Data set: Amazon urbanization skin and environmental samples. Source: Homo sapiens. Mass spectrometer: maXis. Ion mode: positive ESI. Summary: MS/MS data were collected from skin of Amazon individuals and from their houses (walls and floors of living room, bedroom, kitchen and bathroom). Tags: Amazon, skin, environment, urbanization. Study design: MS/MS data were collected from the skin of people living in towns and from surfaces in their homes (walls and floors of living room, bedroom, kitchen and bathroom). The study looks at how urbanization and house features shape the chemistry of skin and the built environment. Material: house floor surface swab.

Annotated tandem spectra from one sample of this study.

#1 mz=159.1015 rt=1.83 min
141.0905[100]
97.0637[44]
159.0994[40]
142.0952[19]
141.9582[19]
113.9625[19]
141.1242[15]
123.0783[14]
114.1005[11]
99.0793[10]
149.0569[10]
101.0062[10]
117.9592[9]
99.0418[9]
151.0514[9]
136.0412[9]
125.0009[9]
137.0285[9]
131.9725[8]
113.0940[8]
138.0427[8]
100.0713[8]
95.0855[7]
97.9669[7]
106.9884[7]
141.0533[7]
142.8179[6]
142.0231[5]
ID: The ion is C8H15O3+.
Peaks: 141.0905 = C8H13O2+ (loss of H2O); 99.0793 = C6H11O+ (loss of C2H4O2); 97.0637 = C6H9O+ (loss of C2H6O2); 95.0855 = C7H11+ (loss of CH2O2 + H2O)

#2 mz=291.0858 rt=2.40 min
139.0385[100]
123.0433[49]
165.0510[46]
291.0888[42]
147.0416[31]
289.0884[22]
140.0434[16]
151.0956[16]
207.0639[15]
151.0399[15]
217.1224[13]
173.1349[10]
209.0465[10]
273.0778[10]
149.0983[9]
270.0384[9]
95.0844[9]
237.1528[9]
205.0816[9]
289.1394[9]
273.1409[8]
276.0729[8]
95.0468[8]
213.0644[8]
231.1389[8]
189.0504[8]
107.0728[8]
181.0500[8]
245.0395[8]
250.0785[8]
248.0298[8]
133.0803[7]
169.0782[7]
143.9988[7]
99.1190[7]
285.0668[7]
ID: The ion is C15H15O6+.
Peaks: 291.0888 = precursor; 207.0639 = C11H11O4+ (loss of C4H4O2); 181.0500 = C9H9O4+; 151.0399 = C8H7O3+; 139.0385 = C7H7O3+; 123.0433 = C7H7O2+; 95.0844 = C7H11+
Possible structures for C15H14O6 [M+H]+ (probability): epicatechin, Oc1cc(O)c2c(c1)OC(c1ccc(O)c(O)c1)C(O)C2 (24%); 2-(2,3-dihydroxyphenyl)-3,4-dihydro-2H-chromene-3,5,7-triol, Oc1cc(O)c2c(c1)OC(c1cccc(O)c1O)C(O)C2 (4%); Robinetinidol, Oc1ccc2c(c1)OC(c1cc(O)c(O)c(O)c1)C(O)C2 (4%); none of these (68%)

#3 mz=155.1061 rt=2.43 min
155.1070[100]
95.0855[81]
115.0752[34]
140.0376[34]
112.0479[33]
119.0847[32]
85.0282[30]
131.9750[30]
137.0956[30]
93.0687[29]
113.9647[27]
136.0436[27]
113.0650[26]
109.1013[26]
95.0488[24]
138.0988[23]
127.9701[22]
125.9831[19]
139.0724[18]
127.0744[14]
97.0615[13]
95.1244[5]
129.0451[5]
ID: The ion is C9H15O2+.
Peaks: 155.1070 = precursor; 137.0956 = C9H13O+ (loss of H2O); 127.0744 = C7H11O2+ (loss of C2H4); 119.0847 = C9H11+ (loss of 2 H2O); 115.0752 = C6H11O2+ (loss of C3H4); 109.1013 = C8H13+ (loss of CH2O2); 95.0855 = C7H11+ (loss of C2H4O2); 95.0488 = C6H7O+ (loss of C3H8O); 93.0687 = C7H9+ (loss of C2H6O2); 85.0282 = C4H5O2+ (loss of C5H10)
Possible structures for C9H14O2 [M+H]+ (probability): Godecke, O=C1CC2(CCCCC2)CO1 (5%); Octahydrocoumarin, trans-(-)-, O=C1CCC2CCCCC2O1 (5%); 5-(1-methylcyclobutyl)oxolan-2-one, CC1(C2CCC(=O)O2)CCC1 (5%); none of these (85%)

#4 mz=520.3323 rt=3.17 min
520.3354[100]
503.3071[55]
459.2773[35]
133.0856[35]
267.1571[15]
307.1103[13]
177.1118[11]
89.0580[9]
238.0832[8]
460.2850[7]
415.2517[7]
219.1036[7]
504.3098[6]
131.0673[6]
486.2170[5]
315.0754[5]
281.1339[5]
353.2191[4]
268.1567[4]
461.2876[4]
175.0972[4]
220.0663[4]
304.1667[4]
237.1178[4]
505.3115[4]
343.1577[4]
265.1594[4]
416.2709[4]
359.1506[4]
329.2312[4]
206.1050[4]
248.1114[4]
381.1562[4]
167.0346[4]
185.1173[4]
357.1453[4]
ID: Best structure, with high confidence: undecaethylene glycol, OCCOCCOCCOCCOCCOCCOCCOCCOCCOCCOCCO (C22H46O12, [M+NH4]+). Likely class: Organooxygen compounds.
Peaks: 520.3354 = precursor; 503.3071 = C22H47O12+ (loss of NH3); 459.2773 = C20H43O11+ (piece *OCCOCCOCCOCCOCCOCCOCCOCCOCCOCCO); 415.2517 = C18H39O10+ (piece *OCCOCCOCCOCCOCCOCCOCCOCCOCCO); 265.1594 = C19H21O+; 248.1114 = C10H18NO6+; 238.0832 = C12H14O5+•; 219.1036 = C16H13N+•; 185.1173 = C10H17O3+; 177.1118 = C8H17O4+ (piece *CCOCCOCCOCCO); 175.0972 = C8H15O4+; 167.0346 = C8H7O4+; 133.0856 = C6H13O3+ (piece *CCOCCOCCO)
Possible structures for C22H46O12 [M+NH4]+ (probability): undecaethylene glycol, OCCOCCOCCOCCOCCOCCOCCOCCOCCOCCOCCO (98%); none of these (2%)

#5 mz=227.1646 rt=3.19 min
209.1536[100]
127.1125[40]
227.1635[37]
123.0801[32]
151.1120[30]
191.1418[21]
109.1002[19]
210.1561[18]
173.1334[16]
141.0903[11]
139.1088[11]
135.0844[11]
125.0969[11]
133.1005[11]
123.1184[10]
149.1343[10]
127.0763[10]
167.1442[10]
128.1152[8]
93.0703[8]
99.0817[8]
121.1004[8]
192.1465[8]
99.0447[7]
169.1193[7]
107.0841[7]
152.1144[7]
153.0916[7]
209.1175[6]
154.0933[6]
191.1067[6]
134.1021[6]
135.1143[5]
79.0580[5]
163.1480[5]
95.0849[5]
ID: The ion is C13H23O3+.
Peaks: 227.1635 = precursor; 209.1536 = C13H21O2+ (loss of H2O); 191.1418 = C13H19O+ (loss of 2 H2O); 173.1334 = C13H17+ (loss of 3 H2O); 167.1442 = C11H19O+ (loss of C2H4O2); 163.1480 = C12H19+ (loss of CH2O2 + H2O); 153.0916 = C9H13O2+ (loss of C4H10O); 151.1120 = C10H15O+ (loss of C3H8O2); 141.0903 = C8H13O2+ (loss of C5H10O); 133.1005 = C10H13+ (loss of C3H10O3); 127.1125 = C8H15O+; 127.0763 = C7H11O2+; 125.0969 = C8H13O+; 123.0801 = C8H11O+; 121.1004 = C9H13+; 109.1002 = C8H13+; 99.0447 = C5H7O2+; 95.0849 = C7H11+; 93.0703 = C7H9+

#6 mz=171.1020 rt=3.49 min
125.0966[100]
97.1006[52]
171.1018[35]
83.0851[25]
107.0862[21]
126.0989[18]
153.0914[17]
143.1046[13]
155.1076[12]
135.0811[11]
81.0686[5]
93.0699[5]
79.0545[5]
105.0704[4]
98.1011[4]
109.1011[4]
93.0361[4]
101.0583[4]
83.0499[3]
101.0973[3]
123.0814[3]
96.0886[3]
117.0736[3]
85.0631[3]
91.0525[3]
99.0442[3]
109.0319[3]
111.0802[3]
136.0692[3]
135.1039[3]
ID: The ion is C9H15O3+.
Peaks: 171.1018 = precursor; 153.0914 = C9H13O2+ (loss of H2O); 135.0811 = C9H11O+ (loss of 2 H2O); 125.0966 = C8H13O+ (loss of CH2O2); 109.1011 = C8H13+ (loss of CH2O3); 107.0862 = C8H11+ (loss of CH2O2 + H2O); 105.0704 = C8H9+ (loss of CH6O3); 97.1006 = C7H13+ (loss of C2H2O3); 93.0699 = C7H9+ (loss of C2H6O3); 83.0851 = C6H11+ (loss of C3H4O3); 79.0545 = C6H7+ (loss of C3H8O3)

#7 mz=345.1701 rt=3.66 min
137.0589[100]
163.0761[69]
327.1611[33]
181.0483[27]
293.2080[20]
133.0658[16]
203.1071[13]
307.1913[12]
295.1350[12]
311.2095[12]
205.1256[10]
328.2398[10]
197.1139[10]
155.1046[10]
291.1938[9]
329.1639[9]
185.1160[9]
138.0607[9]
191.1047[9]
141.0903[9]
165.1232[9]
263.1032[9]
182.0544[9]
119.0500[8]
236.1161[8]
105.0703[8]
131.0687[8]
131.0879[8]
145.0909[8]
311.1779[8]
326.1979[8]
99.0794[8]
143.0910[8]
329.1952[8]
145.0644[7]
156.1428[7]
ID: The ion is C20H25O5+.
Peaks: 327.1611 = C20H23O4+ (loss of H2O); 203.1071 = C13H15O2+; 185.1160 = C10H17O3+; 181.0483 = C9H9O4+; 163.0761 = C10H11O2+; 145.0644 = C10H9O+; 141.0903 = C8H13O2+; 137.0589 = C8H9O2+; 133.0658 = C9H9O+; 119.0500 = C8H7O+; 105.0703 = C8H9+; 99.0794 = C6H11O+
Possible structures (probability): Secoisolariciresinol, COc1cc(CC(CO)C(CO)Cc2ccc(O)c(OC)c2)ccc1O as [M+H-H2O]+ (8%); 3,4-Divanillyltetrahydrofuran, COc1cc(CC2COCC2Cc2ccc(O)c(OC)c2)ccc1O as [M+H]+ (8%); none of these (84%)

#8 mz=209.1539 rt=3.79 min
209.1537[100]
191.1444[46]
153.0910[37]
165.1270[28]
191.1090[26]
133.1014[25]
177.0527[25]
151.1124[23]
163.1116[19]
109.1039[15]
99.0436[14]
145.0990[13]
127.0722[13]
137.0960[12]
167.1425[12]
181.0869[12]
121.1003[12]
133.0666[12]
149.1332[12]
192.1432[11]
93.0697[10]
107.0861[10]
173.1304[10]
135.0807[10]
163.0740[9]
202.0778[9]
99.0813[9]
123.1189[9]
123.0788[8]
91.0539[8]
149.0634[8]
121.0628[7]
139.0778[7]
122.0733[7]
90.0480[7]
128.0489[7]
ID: The ion is C13H21O2+.
Peaks: 209.1537 = precursor; 191.1444 = C13H19O+ (loss of H2O); 167.1425 = C11H19O+ (loss of C2H2O); 165.1270 = C11H17O+ (loss of C2H4O); 163.1116 = C11H15O+ (loss of C2H6O); 153.0910 = C9H13O2+ (loss of C4H8); 151.1124 = C10H15O+ (loss of C3H6O); 149.1332 = C11H17+ (loss of C2H4O2); 137.0960 = C9H13O+ (loss of C4H8O); 135.0807 = C9H11O+ (loss of C4H10O); 133.1014 = C10H13+ (loss of C3H8O2); 122.0733 = C8H10O+•; 121.1003 = C9H13+ (loss of C4H8O2); 107.0861 = C8H11+; 99.0813 = C6H11O+; 99.0436 = C5H7O2+; 93.0697 = C7H9+; 91.0539 = C7H7+

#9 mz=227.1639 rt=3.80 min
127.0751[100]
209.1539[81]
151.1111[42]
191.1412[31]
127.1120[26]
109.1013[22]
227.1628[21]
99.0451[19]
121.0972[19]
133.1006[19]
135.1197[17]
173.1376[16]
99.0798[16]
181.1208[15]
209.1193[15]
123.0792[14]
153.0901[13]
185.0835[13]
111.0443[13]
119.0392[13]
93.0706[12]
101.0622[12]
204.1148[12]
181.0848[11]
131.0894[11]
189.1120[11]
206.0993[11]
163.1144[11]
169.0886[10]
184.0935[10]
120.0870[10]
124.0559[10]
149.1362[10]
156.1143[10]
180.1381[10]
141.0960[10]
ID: The ion is C13H23O3+.
Peaks: 227.1628 = precursor; 209.1539 = C13H21O2+ (loss of H2O); 153.0901 = C9H13O2+ (loss of C4H10O); 151.1111 = C10H15O+ (loss of C3H8O2); 133.1006 = C10H13+ (loss of C3H10O3); 127.1120 = C8H15O+; 127.0751 = C7H11O2+; 111.0443 = C6H7O2+; 109.1013 = C8H13+; 99.0798 = C6H11O+; 99.0451 = C5H7O2+; 93.0706 = C7H9+

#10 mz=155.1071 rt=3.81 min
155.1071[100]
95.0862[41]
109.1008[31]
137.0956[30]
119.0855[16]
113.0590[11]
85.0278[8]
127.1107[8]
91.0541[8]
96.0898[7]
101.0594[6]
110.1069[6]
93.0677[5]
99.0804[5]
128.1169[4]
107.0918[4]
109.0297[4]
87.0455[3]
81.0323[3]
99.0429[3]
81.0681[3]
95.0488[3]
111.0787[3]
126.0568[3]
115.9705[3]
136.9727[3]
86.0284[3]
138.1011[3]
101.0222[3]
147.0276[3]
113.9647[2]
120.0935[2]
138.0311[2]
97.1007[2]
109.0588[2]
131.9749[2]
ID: The ion is C9H15O2+.
Peaks: 155.1071 = precursor; 137.0956 = C9H13O+ (loss of H2O); 127.1107 = C8H15O+ (loss of CO); 119.0855 = C9H11+ (loss of 2 H2O); 113.0590 = C6H9O2+ (loss of C3H6); 109.1008 = C8H13+ (loss of CH2O2); 101.0594 = C5H9O2+ (loss of C4H6); 99.0804 = C6H11O+ (loss of C3H4O); 97.1007 = C7H13+ (loss of C2H2O2); 95.0862 = C7H11+ (loss of C2H4O2); 95.0488 = C6H7O+ (loss of C3H8O); 91.0541 = C7H7+ (loss of C2H8O2); 85.0278 = C4H5O2+ (loss of C5H10)

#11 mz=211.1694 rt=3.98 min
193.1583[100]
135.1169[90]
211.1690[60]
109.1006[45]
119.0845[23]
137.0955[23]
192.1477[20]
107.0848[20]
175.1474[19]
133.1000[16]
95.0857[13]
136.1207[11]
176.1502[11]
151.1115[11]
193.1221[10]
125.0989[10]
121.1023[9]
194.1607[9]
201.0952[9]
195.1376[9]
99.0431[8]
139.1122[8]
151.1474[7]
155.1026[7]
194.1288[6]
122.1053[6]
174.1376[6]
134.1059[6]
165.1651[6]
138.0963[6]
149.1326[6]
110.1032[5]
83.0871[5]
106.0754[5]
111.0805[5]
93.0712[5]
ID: The ion is C13H23O2+.
Peaks: 211.1690 = precursor; 195.1376 = C12H19O2+ (loss of CH4); 193.1583 = C13H21O+ (loss of H2O); 175.1474 = C13H19+ (loss of 2 H2O); 151.1474 = C11H19+ (loss of C2H4O2); 151.1115 = C10H15O+ (loss of C3H8O); 149.1326 = C11H17+ (loss of C2H6O2); 139.1122 = C9H15O+ (loss of C4H8O); 137.0955 = C9H13O+ (loss of C4H10O); 135.1169 = C10H15+ (loss of C3H8O2); 133.1000 = C10H13+ (loss of C3H10O2); 121.1023 = C9H13+ (loss of C4H10O2); 111.0805 = C7H11O+; 109.1006 = C8H13+; 107.0848 = C8H11+; 99.0431 = C5H7O2+; 95.0857 = C7H11+

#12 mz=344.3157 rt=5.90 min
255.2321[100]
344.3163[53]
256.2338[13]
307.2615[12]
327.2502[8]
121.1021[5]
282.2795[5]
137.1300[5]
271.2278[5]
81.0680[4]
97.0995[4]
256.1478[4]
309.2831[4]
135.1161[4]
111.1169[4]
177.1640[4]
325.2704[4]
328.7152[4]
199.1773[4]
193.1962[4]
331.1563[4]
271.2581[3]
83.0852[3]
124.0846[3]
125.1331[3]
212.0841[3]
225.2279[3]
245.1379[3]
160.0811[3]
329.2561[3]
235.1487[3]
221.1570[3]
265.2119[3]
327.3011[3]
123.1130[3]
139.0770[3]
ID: The ion is C20H42NO3+.
Peaks: 344.3163 = precursor; 282.2795 = C18H36NO+ (loss of C2H6O2); 271.2278 = C16H31O3+ (loss of C4H11N); 255.2321 = C16H31O2+ (loss of C4H11NO); 135.1161 = C10H15+; 121.1021 = C9H13+

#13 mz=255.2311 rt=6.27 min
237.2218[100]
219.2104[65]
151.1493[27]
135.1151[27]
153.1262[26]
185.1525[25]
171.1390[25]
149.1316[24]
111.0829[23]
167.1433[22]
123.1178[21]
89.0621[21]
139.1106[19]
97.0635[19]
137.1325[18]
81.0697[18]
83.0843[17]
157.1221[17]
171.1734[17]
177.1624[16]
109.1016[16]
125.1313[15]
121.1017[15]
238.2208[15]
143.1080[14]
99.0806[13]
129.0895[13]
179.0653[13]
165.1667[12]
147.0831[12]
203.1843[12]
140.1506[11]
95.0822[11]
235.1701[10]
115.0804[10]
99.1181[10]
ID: The ion is C16H31O2+.
Peaks: 237.2218 = C16H29O+ (loss of H2O); 219.2104 = C16H27+ (loss of 2 H2O); 185.1525 = C11H21O2+ (loss of C5H10); 171.1734 = C11H23O+ (loss of C5H8O); 171.1390 = C10H19O2+ (loss of C6H12); 167.1433 = C11H19O+ (loss of C5H12O); 157.1221 = C9H17O2+ (loss of C7H14); 153.1262 = C10H17O+; 139.1106 = C9H15O+; 137.1325 = C10H17+; 123.1178 = C9H15+; 121.1017 = C9H13+; 109.1016 = C8H13+; 99.0806 = C6H11O+; 81.0697 = C6H9+

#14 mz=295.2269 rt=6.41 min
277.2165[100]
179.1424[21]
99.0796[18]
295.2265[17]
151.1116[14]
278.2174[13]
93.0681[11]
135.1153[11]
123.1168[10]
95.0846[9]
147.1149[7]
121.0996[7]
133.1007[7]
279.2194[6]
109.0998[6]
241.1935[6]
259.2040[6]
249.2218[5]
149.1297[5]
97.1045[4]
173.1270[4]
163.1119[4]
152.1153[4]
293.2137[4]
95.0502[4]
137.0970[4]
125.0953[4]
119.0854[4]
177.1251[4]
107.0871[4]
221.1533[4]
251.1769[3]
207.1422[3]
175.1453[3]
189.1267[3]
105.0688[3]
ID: [M+H]+ of C18H30O3. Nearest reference: FA 18:3;O; the fit is partial.
Peaks: 295.2265 = precursor; 277.2165 = C18H29O2+ (loss of H2O); 259.2040 = C18H27O+ (loss of 2 H2O); 249.2218 = C17H29O+ (loss of CH2O2); 241.1935 = C18H25+ (loss of 3 H2O); 221.1533 = C14H21O2+ (loss of C4H10O); 179.1424 = C12H19O+; 163.1119 = C11H15O+; 151.1116 = C10H15O+; 137.0970 = C9H13O+; 133.1007 = C10H13+; 123.1168 = C9H15+; 119.0854 = C9H11+; 105.0688 = C8H9+; 99.0796 = C6H11O+; 95.0846 = C7H11+

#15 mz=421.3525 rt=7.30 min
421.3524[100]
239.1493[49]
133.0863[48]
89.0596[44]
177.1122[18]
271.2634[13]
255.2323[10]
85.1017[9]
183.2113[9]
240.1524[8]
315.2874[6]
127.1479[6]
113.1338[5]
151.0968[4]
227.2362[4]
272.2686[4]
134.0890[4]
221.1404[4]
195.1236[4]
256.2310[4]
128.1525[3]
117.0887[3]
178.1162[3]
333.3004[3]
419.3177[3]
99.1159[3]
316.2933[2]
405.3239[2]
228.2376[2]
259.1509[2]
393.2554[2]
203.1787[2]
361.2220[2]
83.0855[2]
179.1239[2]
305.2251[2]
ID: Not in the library, but it fragments like Laureth-5 (CCCCCCCCCCCCOCCOCCOCCOCCOCCO) offset by +14.0157 = +CH2. That gives C23H48O6 ([M+H]+). The scaffold is a hypothesis.
Peaks: 421.3524 = precursor; 239.1493 = C10H23O6+; 195.1236 = C8H19O5+; 183.2113 = C13H27+; 151.0968 = C6H15O4+; 127.1479 = C9H19+; 99.1159 = C7H15+; 85.1017 = C6H13+

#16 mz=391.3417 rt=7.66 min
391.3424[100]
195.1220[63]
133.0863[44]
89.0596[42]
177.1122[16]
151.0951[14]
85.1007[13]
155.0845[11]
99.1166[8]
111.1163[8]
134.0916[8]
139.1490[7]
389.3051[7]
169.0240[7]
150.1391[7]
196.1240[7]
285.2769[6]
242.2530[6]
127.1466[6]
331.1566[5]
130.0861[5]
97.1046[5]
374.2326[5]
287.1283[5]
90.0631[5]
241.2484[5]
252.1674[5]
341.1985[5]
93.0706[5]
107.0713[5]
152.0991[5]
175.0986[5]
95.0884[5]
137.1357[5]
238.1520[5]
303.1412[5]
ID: Likely formula C22H46O5 ([M+H]+, ion C22H47O5+). Likely class: Organooxygen compounds.
Peaks: 391.3424 = precursor; 285.2769 = C18H37O2+; 195.1220 = C8H19O5+; 139.1490 = C10H19+; 111.1163 = C8H15+; 107.0713 = C4H11O3+; 99.1166 = C7H15+; 93.0706 = C7H9+; 85.1007 = C6H13+
Possible structures for C22H46O5 [M+H]+ (probability): 2-[2-[2-(2-tetradecoxyethoxy)ethoxy]ethoxy]ethanol, CCCCCCCCCCCCCCOCCOCCOCCOCCO (48%); none of these (52%)

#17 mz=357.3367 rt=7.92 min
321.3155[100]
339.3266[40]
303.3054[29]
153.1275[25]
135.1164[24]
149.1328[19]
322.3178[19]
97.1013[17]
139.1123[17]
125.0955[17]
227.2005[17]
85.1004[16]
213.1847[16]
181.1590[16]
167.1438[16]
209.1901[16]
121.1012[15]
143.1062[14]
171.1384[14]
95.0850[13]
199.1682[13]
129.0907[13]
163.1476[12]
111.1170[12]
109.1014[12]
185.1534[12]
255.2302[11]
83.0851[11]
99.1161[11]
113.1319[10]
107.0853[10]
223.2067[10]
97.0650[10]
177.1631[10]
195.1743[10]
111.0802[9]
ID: Level 3: related to FA 22:1, with +H2O (+18.0106 Da). That gives C22H45O3+. The scaffold is a hypothesis.
Peaks: 339.3266 = C22H43O2+ (loss of H2O); 321.3155 = C22H41O+ (loss of 2 H2O); 303.3054 = C22H39+ (loss of 3 H2O); 255.2302 = C16H31O2+; 227.2005 = C14H27O2+; 213.1847 = C13H25O2+; 199.1682 = C12H23O2+; 195.1743 = C13H23O+; 185.1534 = C11H21O2+; 181.1590 = C12H21O+; 177.1631 = C13H21+; 171.1384 = C10H19O2+; 167.1438 = C11H19O+; 163.1476 = C12H19+; 153.1275 = C10H17O+; 149.1328 = C11H17+; 143.1062 = C8H15O2+; 139.1123 = C9H15O+; 135.1164 = C10H15+; 129.0907 = C7H13O2+; 125.0955 = C8H13O+; 111.1170 = C8H15+; 109.1014 = C8H13+; 97.1013 = C7H13+; 97.0650 = C6H9O+; 95.0850 = C7H11+; 85.1004 = C6H13+; 83.0851 = C6H11+

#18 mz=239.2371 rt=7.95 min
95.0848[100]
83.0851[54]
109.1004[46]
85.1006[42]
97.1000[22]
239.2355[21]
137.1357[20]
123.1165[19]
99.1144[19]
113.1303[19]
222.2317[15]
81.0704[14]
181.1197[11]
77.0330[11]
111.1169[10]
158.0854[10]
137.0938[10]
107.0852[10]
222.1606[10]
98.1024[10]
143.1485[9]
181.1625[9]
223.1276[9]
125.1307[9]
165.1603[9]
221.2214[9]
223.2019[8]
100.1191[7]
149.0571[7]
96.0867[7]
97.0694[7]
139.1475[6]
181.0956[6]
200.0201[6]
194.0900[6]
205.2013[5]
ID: The ion is C16H31O+.
Peaks: 239.2355 = precursor; 139.1475 = C10H19+; 123.1165 = C9H15+; 111.1169 = C8H15+; 109.1004 = C8H13+; 107.0852 = C8H11+; 95.0848 = C7H11+; 85.1006 = C6H13+; 83.0851 = C6H11+; 81.0704 = C6H9+

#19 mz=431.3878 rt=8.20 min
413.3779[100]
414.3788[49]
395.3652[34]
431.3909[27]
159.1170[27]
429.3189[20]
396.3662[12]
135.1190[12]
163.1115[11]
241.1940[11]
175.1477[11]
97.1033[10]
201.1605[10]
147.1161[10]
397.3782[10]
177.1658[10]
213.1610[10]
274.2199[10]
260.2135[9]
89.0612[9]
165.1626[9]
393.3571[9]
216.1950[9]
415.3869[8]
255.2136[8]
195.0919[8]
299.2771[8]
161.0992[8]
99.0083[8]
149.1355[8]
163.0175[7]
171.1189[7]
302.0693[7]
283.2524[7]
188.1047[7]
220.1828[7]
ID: The ion is C29H51O2+.
Peaks: 431.3909 = precursor; 413.3779 = C29H49O+ (loss of H2O); 395.3652 = C29H47+ (loss of 2 H2O); 175.1477 = C13H19+; 165.1626 = C12H21+; 163.1115 = C11H15O+; 159.1170 = C12H15+; 147.1161 = C11H15+
